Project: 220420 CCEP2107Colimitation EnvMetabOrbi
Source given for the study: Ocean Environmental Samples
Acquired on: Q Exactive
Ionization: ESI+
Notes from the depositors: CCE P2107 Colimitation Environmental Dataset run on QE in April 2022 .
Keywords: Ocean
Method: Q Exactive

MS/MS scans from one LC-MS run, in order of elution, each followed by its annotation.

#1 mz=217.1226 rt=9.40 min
> 20 %: m/z 123.0441 [C7H7O2+ (C7H10 lost)] / 149.0598 [C9H9O2+ (C5H8 lost)] / 217.1225 [precursor]
5–20 %: m/z 79.0544 [C6H7+] / 91.0543 [C7H7+] / 97.0285 [C5H5O2+] / 105.0700 [C8H9+] / 107.0856 [C8H11+] / 133.1012 [C10H13+ (C4H4O2 lost)] / 136.0520 [C8H8O2+•] / 147.0441 [C9H7O2+ (C5H10 lost)]
≤ 5 %: m/z 81.0701 [C6H9+] / 93.0700 [C7H9+] / 95.0492 [C6H7O+] / 103.0543 / 107.0492 [C7H7O+] / 110.0363 / 111.0441 [C6H7O2+] / 111.0805 [C7H11O+] / 117.0699 [C9H9+] / 119.0856 [C9H11+ (C5H6O2 lost)] / 129.0699 [C10H9+ (C4H8O2 lost)] / 131.0492 [C9H7O+ (C5H10O lost)] / 131.0856 / 133.0649 / 135.0441 [C8H7O2+ (C6H10 lost)] / 143.0856 / 147.1169 [C11H15+ (C3H2O2 lost)] / 151.0754 [C9H11O2+ (C5H6 lost)] / 161.0598 [C10H9O2+ (C4H8 lost)] / 162.0676 / 173.0598 [C11H9O2+ (C3H8 lost)] / 174.0676 / 175.0754 [C11H11O2+ (C3H6 lost)] / 187.0754 [C12H11O2+ (C2H6 lost)] / 188.0833
Result: Composition C14H17O2+; not identified further. (p = 1.00)

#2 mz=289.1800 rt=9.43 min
> 20 %: m/z 137.0962 [C9H13O+] / 175.0755 [C11H11O2+] / 231.1382 [C15H19O2+ (C3H6O lost)] / 289.1800 [precursor]
5–20 %: m/z 83.0494 [C5H7O+] / 95.0856 [C7H11+] / 107.0855 [C8H11+] / 109.1012 [C8H13+] / 119.0857 [C9H11+] / 131.0857 [C10H11+] / 133.1012 [C10H13+] / 145.1014 [C11H13+] / 149.0963 [C10H13O+] / 151.0756 [C9H11O2+] / 157.1012 [C12H13+] / 159.1171 [C12H15+] / 161.0964 [C11H13O+] / 169.1008 [C13H13+] / 171.1167 [C13H15+] / 173.0963 [C12H13O+] / 173.1327 [C13H17+] / 183.1171 [C14H15+] / 187.1121 [C13H15O+] / 189.1276 [C13H17O+] / 201.1277 [C14H17O+ (C4H8O2 lost)] / 205.1224 [C13H17O2+ (C5H8O lost)] / 211.1123 [C15H15O+ (C3H10O2 lost)] / 215.1069 [C14H15O2+ (C4H10O lost)] / 215.1432 [C15H19O+ (C3H6O2 lost)] / 229.1225 [C15H17O2+ (C3H8O lost)] / 229.1585 [C16H21O+ (C2H4O2 lost)] / 243.1744 [C17H23O+ (CH2O2 lost)] / 257.0790 / 257.1167 / 257.1544 [C17H21O2+ (CH4O lost)] / 271.1696 [C18H23O2+ (H2O lost)]
Result: Composition C18H25O3+; not identified further. May be an in-source fragment. (p = 0.99)

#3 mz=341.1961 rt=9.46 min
> 20 %: m/z 81.0702 [C6H9+] / 91.0544 [C7H7+] / 93.0700 [C7H9+] / 95.0857 [C7H11+] / 105.0700 [C8H9+] / 107.0856 [C8H11+] / 119.0856 [C9H11+] / 121.1013 [C9H13+] / 123.0805 [C8H11O+] / 133.1014 [C10H13+] / 135.0806 [C9H11O+] / 149.0963 [C10H13O+] / 153.0912 [C9H13O2+] / 157.1014 [C12H13+] / 195.1017 [C11H15O3+] / 207.1013 [C12H15O3+] / 209.1535 [C13H21O2+] / 213.1433 / 225.1106 / 227.1279 [C12H19O4+] / 235.0958 / 249.1850 [C16H25O2+ (C2H4O4 lost)] / 253.1059
5–20 %: m/z 109.0650 [C7H9O+] / 117.0700 [C9H9+] / 131.0857 [C10H11+] / 145.1015 [C11H13+] / 147.0804 [C10H11O+] / 147.1171 [C11H15+] / 161.0961 [C11H13O+] / 165.0913 [C10H13O2+] / 171.1167 [C13H15+] / 173.0961 [C12H13O+] / 175.1121 [C12H15O+] / 185.1325 [C14H17+] / 231.1379 [C15H19O2+]
Result: Composition C18H29O6+; not identified further. (p = 0.97)
